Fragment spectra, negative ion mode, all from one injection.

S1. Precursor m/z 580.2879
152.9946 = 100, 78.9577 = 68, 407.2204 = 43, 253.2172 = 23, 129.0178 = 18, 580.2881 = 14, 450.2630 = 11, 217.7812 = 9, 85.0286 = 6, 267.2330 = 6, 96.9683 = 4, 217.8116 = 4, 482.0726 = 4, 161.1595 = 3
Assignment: Likely formula C26H48NO11P ([M-H]-, ion C26H47NO11P-). Class: Glycerophospholipids. Confidence 0.93. RT = 529 s Energy setting: 40.
Fragment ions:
  78.9577 O3P-
  85.0286 C4H5O2-
  96.9683 H2O4P-
  129.0178 C5H5O4-
  152.9946 C3H6O5P-
  253.2172 C16H29O2-
  267.2330 C17H31O2-
  407.2204 C19H36O7P- (loss of C7H11NO4)
  450.2630 C21H41NO7P- (loss of C5H6O4)
  580.2881 C26H47NO11P- (precursor)

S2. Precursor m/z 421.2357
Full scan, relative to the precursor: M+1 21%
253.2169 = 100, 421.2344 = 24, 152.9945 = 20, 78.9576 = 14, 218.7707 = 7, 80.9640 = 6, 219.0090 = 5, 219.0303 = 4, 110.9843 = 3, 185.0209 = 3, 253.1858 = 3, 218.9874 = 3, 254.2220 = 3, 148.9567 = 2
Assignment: Likely formula C20H39O7P ([M-H]-, ion C20H38O7P-). Class: Glycerophospholipids. Confidence 0.96. RT = 536 s Energy setting: 40.
Possible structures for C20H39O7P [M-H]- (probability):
  CCCCCCC=CCCCCCCCC(=O)OCC(O)COP(=O)(O)OC (in silico), p=0.17
  CCCCCCC=CCCCCCCCC(=O)OC(CO)COP(=O)(O)OC (in silico), p=0.04
  something else, p=0.79
Fragment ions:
  78.9576 O3P-
  152.9945 C3H6O5P-
  253.2169 C16H29O2- (loss of C4H9O5P)
  421.2344 C20H38O7P- (precursor)

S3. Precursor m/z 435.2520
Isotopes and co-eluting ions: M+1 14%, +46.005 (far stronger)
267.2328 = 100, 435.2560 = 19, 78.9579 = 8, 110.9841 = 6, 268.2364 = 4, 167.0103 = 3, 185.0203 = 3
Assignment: Lipid LPA 18:1 (C21H41O7P, [M-H]-); chains and positions are not fixed. Confidence 0.94. RT = 539 s Energy setting: 40.
Fragment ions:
  78.9579 O3P-
  110.9841 CH4O4P-
  267.2328 C17H31O2- (loss of C4H9O5P)

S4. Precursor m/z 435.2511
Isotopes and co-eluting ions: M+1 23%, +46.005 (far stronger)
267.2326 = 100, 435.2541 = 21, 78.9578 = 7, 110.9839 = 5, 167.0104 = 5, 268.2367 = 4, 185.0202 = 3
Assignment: Lipid LPA 18:1 (C21H41O7P, [M-H]-); chains and positions are not fixed. Confidence 0.94. RT = 537 s Energy setting: 40.
Fragment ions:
  78.9578 O3P-
  110.9839 CH4O4P-
  167.0104 C4H8O5P-
  267.2326 C17H31O2- (loss of C4H9O5P)
  435.2541 C21H40O7P- (precursor)

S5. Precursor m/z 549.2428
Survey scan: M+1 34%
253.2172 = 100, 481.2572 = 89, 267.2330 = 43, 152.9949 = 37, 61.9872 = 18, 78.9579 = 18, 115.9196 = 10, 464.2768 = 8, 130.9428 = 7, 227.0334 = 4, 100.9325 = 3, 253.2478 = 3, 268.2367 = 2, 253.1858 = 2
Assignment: The ion is C23H43NaO11P-. Class: Glycerophospholipids. Another ion of the same compound would help confirm this. Confidence 0.98. RT = 539 s Energy setting: 40.
Fragment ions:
  78.9579 O3P-
  227.0334 C13H7O4-
  253.2172 C16H29O2-
  267.2330 C17H31O2-

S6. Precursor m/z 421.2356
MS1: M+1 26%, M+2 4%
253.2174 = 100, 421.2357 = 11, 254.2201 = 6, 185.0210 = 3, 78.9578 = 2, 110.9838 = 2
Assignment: Likely formula C20H39O7P ([M-H]-, ion C20H38O7P-). Class: Glycerophospholipids. Confidence 0.96. RT = 544 s Energy setting: 40.
Possible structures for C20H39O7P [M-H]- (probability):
  CCCCCCC=CCCCCCCCC(=O)OCC(O)COP(=O)(O)OC (in silico), p=0.17
  CCCCCCC=CCCCCCCCC(=O)OC(CO)COP(=O)(O)OC (in silico), p=0.04
  something else, p=0.79
Fragment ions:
  253.2174 C16H29O2- (loss of C4H9O5P)
  421.2357 C20H38O7P- (precursor)

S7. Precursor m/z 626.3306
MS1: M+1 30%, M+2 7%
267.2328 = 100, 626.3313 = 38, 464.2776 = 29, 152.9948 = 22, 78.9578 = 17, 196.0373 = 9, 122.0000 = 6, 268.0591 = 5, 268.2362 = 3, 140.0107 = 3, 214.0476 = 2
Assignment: Likely formula C28H54NO12P ([M-H]-, ion C28H53NO12P-). Class: Glycerophospholipids. Confidence 0.95. RT = 536 s Energy setting: 40.
Fragment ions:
  78.9578 O3P-
  122.0000 C2H5NO3P-
  152.9948 C3H6O5P-
  196.0373 C5H11NO5P-
  267.2328 C17H31O2-
  464.2776 C22H43NO7P- (loss of C6H10O5)
  626.3313 C28H53NO12P- (precursor)

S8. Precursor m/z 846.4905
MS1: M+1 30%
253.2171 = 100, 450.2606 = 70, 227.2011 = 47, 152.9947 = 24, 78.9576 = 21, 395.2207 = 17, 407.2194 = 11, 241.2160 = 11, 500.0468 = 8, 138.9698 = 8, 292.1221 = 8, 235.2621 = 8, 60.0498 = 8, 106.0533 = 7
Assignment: No annotation. RT = 535 s Energy setting: 40.

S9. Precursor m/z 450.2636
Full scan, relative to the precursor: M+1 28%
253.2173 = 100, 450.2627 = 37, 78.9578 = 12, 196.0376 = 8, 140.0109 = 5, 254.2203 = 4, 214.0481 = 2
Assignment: Fragments are those of a lysophosphatidylethanolamine. Mass fits LPE 16:1, C21H42NO7P, as [M-H]-. RT = 541 s Energy setting: 40.
Fragment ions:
  78.9578 O3P-
  140.0109 C2H7NO4P-
  196.0376 C5H11NO5P-
  253.2173 C16H29O2- (loss of C5H12NO5P)
  450.2627 C21H41NO7P- (precursor)

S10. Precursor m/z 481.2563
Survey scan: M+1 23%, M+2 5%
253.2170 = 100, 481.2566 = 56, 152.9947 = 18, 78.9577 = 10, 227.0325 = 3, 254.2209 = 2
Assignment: lysophosphatidylglycerol; LPG 16:1; C22H43O9P; [M-H]-. RT = 534 s Energy setting: 40.
Fragment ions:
  78.9577 O3P-
  152.9947 C3H6O5P-
  253.2170 C16H29O2-
  481.2566 C22H42O9P- (precursor)

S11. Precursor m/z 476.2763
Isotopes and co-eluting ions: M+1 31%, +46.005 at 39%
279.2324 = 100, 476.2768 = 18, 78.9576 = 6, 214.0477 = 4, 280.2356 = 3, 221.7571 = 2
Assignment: lysophosphatidylethanolamine; LPE 18:2; C23H44NO7P; [M-H]-. The chain is known only by its carbons and double bonds. RT = 528 s Energy setting: 40.
Fragment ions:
  78.9576 O3P-
  279.2324 C18H31O2- (loss of C5H12NO5P)
  476.2768 C23H43NO7P- (precursor)

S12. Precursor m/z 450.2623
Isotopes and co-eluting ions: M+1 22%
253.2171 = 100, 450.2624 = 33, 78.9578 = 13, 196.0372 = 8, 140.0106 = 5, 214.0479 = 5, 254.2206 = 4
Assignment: Fragments are those of a lysophosphatidylethanolamine. Mass fits LPE 16:1, C21H42NO7P, as [M-H]-. RT = 539 s Energy setting: 40.
Fragment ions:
  78.9578 O3P-
  140.0106 C2H7NO4P-
  196.0372 C5H11NO5P-
  214.0479 C5H13NO6P-
  253.2171 C16H29O2- (loss of C5H12NO5P)
  450.2624 C21H41NO7P- (precursor)

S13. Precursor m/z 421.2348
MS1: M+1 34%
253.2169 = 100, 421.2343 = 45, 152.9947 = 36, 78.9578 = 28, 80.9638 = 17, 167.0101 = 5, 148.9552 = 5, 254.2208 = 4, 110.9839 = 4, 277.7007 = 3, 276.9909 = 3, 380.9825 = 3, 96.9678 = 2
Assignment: Likely formula C20H39O7P ([M-H]-, ion C20H38O7P-). Class: Glycerophospholipids. Confidence 0.95. RT = 535 s Energy setting: 40.
Possible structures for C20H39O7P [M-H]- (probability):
  CCCCCCC=CCCCCCCCC(=O)OCC(O)COP(=O)(O)OC (in silico), p=0.17
  CCCCCCC=CCCCCCCCC(=O)OC(CO)COP(=O)(O)OC (in silico), p=0.04
  something else, p=0.79
Fragment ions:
  78.9578 O3P-
  152.9947 C3H6O5P-
  167.0101 C4H8O5P-
  253.2169 C16H29O2- (loss of C4H9O5P)
  421.2343 C20H38O7P- (precursor)

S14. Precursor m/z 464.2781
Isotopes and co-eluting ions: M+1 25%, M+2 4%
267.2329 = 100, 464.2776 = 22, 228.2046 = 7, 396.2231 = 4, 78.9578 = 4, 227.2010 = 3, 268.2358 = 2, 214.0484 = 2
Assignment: [M-H]- of LPE 17:1, C22H44NO7P (rule-based lipid annotation). RT = 535 s Energy setting: 40.
Fragment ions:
  267.2329 C17H31O2- (loss of C5H12NO5P)
  464.2776 C22H43NO7P- (precursor)

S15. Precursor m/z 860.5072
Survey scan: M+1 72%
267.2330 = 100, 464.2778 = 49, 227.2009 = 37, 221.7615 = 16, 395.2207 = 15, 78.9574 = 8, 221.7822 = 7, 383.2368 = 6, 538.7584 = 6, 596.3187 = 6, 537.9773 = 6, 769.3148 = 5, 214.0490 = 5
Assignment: Not annotated. RT = 533 s Energy setting: 40.

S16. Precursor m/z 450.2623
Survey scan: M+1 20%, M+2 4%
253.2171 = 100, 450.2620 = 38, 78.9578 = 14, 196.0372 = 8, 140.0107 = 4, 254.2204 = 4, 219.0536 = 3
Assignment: [M-H]- of LPE 16:1, C21H42NO7P (rule-based lipid annotation). RT = 529 s Energy setting: 40.
Fragment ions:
  78.9578 O3P-
  140.0107 C2H7NO4P-
  196.0372 C5H11NO5P-
  253.2171 C16H29O2- (loss of C5H12NO5P)
  450.2620 C21H41NO7P- (precursor)

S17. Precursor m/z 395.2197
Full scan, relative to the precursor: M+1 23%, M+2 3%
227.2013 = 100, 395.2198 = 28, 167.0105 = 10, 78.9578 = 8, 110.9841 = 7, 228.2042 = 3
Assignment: Likely formula C18H37O7P ([M-H]-, ion C18H36O7P-). Class: Glycerophospholipids. Confidence 0.98. RT = 543 s Energy setting: 40.
Possible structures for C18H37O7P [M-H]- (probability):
  CCCCCCCCCCCCCC(=O)OCC(O)COP(=O)(O)OC (in silico), p=0.14
  (2-methoxy-3-phosphonooxypropyl) tetradecanoate, CCCCCCCCCCCCCC(=O)OCC(COP(=O)(O)O)OC, p=0.05
  CCCCCCCCCCCCCC(=O)OC(CO)COP(=O)(O)OC (in silico), p=0.04
  something else, p=0.77
Fragment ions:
  78.9578 O3P-
  110.9841 CH4O4P-
  167.0105 C4H8O5P-
  227.2013 C14H27O2- (loss of C4H9O5P)
  395.2198 C18H36O7P- (precursor)

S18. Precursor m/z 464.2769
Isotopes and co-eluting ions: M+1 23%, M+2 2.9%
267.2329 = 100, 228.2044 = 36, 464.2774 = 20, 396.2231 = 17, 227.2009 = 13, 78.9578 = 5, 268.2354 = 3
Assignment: Lipid: LPE 17:1 (C22H44NO7P, [M-H]-). Possibly an in-source product of S15. RT = 533 s Energy setting: 40.
Fragment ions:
  78.9578 O3P-
  227.2009 C14H27O2-
  267.2329 C17H31O2- (loss of C5H12NO5P)
  464.2774 C22H43NO7P- (precursor)

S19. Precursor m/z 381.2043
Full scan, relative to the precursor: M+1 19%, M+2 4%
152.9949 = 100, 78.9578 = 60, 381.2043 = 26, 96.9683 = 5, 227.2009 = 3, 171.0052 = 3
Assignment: The ion is C17H34O7P-. Class: Glycerophospholipids. Confidence 1.00. RT = 530 s Energy setting: 40.
Fragment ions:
  78.9578 O3P-
  96.9683 H2O4P-
  152.9949 C3H6O5P-
  381.2043 C17H34O7P- (precursor)

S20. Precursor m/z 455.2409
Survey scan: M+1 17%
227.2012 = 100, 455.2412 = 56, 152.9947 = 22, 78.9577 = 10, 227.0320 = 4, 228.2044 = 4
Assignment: Lipid: LPG 14:0 (C20H41O9P, [M-H]-). RT = 539 s Energy setting: 40.
Fragment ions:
  78.9577 O3P-
  152.9947 C3H6O5P-
  227.2012 C14H27O2-
  455.2412 C20H40O9P- (precursor)

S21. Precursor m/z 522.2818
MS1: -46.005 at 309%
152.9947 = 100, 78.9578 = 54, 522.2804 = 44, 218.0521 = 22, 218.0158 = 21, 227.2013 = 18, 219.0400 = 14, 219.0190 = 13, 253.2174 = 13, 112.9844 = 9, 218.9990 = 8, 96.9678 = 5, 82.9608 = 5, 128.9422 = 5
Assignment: The ion is C24H45NO9P-. Class: Glycerophospholipids. Confidence 1.00. RT = 530 s Energy setting: 40.
Fragment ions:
  78.9578 O3P-
  152.9947 C3H6O5P-
  219.0190 C11H8O3P-
  227.2013 C14H27O2-
  253.2174 C16H29O2-
  522.2804 C24H45NO9P- (precursor)

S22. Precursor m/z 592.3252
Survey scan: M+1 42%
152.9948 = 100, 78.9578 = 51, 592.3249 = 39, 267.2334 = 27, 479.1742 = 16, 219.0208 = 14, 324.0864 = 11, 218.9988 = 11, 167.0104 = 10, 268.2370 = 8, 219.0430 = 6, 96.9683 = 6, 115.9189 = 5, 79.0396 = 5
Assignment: Likely formula C28H52NO10P ([M-H]-, ion C28H51NO10P-). Class: Glycerophospholipids. Confidence 0.96. RT = 536 s Energy setting: 40.
Possible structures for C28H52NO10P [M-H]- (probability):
  CCCCCCCC=CCCCCCCCC(=O)OCC(O)COP(=O)(O)OCC(NC(=O)CCCC)C(=O)O, p=0.45
  CCCCCCCC=CCCCCCCCC(=O)NC(COP(=O)(O)OCC(O)COC(=O)CCCC)C(=O)O, p=0.04
  something else, p=0.51
Fragment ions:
  78.9578 O3P-
  79.0396 C2H7O3-
  96.9683 H2O4P-
  152.9948 C3H6O5P-
  167.0104 C4H8O5P-
  219.0208 C11H8O3P-
  267.2334 C17H31O2-
  592.3249 C28H51NO10P- (precursor)

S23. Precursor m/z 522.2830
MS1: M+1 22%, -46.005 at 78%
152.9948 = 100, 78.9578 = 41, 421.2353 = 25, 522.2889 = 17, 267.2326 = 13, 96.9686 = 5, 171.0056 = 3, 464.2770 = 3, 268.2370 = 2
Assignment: The ion is C24H45NO9P-. Class: Glycerophospholipids. Confidence 1.00. RT = 541 s Energy setting: 40.
Fragment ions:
  78.9578 O3P-
  96.9686 H2O4P-
  152.9948 C3H6O5P-
  267.2326 C17H31O2-
  421.2353 C20H38O7P- (loss of C4H7NO2)

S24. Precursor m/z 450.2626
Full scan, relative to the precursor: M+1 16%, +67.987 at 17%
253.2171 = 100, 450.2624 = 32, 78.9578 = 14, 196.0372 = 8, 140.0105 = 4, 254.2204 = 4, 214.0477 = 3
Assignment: LPE 16:1, C21H42NO7P, [M-H]-; lysophosphatidylethanolamine by its class-specific fragments. RT = 543 s Energy setting: 40.
Fragment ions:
  78.9578 O3P-
  140.0105 C2H7NO4P-
  196.0372 C5H11NO5P-
  253.2171 C16H29O2- (loss of C5H12NO5P)
  450.2624 C21H41NO7P- (precursor)

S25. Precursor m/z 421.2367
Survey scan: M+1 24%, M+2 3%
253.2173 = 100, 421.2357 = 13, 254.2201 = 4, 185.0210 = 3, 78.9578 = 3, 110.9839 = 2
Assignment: Likely formula C20H39O7P ([M-H]-, ion C20H38O7P-). Class: Glycerophospholipids. Confidence 0.97. RT = 542 s Energy setting: 40.
Possible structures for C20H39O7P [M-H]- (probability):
  CCCCCCC=CCCCCCCCC(=O)OCC(O)COP(=O)(O)OC (in silico), p=0.17
  CCCCCCC=CCCCCCCCC(=O)OC(CO)COP(=O)(O)OC (in silico), p=0.04
  something else, p=0.79
Fragment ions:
  253.2173 C16H29O2- (loss of C4H9O5P)
  421.2357 C20H38O7P- (precursor)

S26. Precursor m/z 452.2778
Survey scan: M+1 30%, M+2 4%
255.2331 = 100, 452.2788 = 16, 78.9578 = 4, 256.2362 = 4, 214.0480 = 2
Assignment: [M-H]- of LPE 16:0, C21H44NO7P (rule-based lipid annotation). RT = 544 s Energy setting: 40.
Fragment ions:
  78.9578 O3P-
  255.2331 C16H31O2- (loss of C5H12NO5P)
  452.2788 C21H43NO7P- (precursor)

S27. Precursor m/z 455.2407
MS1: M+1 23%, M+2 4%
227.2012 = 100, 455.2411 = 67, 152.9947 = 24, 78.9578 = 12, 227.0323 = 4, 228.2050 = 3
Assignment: Lipid: LPG 14:0 (C20H41O9P, [M-H]-). RT = 529 s Energy setting: 40.
Fragment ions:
  78.9578 O3P-
  152.9947 C3H6O5P-
  227.2012 C14H27O2-
  455.2411 C20H40O9P- (precursor)

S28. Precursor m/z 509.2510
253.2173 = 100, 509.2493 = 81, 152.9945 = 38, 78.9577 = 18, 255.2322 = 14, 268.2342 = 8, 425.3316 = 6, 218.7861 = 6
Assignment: Likely formula C23H43O10P ([M-H]-, ion C23H42O10P-). Class: Glycerophospholipids. Confidence 0.90. RT = 544 s Energy setting: 40.
Fragment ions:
  78.9577 O3P-
  152.9945 C3H6O5P-
  253.2173 C16H29O2-
  255.2322 C16H31O2-
  509.2493 C23H42O10P- (precursor)

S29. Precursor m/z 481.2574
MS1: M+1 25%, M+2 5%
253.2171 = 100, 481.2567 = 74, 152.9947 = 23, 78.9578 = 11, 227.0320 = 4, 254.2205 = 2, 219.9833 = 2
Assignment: Lipid: LPG 16:1 (C22H43O9P, [M-H]-). The chain is known only by its carbons and double bonds. RT = 536 s Energy setting: 40.
Fragment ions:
  78.9578 O3P-
  152.9947 C3H6O5P-
  253.2171 C16H29O2-
  481.2567 C22H42O9P- (precursor)

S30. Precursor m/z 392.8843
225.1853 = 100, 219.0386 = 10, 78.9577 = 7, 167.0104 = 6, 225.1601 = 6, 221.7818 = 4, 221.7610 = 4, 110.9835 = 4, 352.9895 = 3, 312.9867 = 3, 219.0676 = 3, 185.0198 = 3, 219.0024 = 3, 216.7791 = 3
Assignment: Unknown. RT = 529 s Energy setting: 40.

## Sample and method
Organism or sample type: Edwardsiella tarda
Instrument: Agilent 6470A
Preparation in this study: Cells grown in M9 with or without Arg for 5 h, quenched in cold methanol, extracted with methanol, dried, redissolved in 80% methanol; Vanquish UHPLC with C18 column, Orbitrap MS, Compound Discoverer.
Time: 5 h
Material: Bacterial cells
Treatment: control (no arginine)
Strain: ATCC 15947
Medium: M9 minimal medium
Data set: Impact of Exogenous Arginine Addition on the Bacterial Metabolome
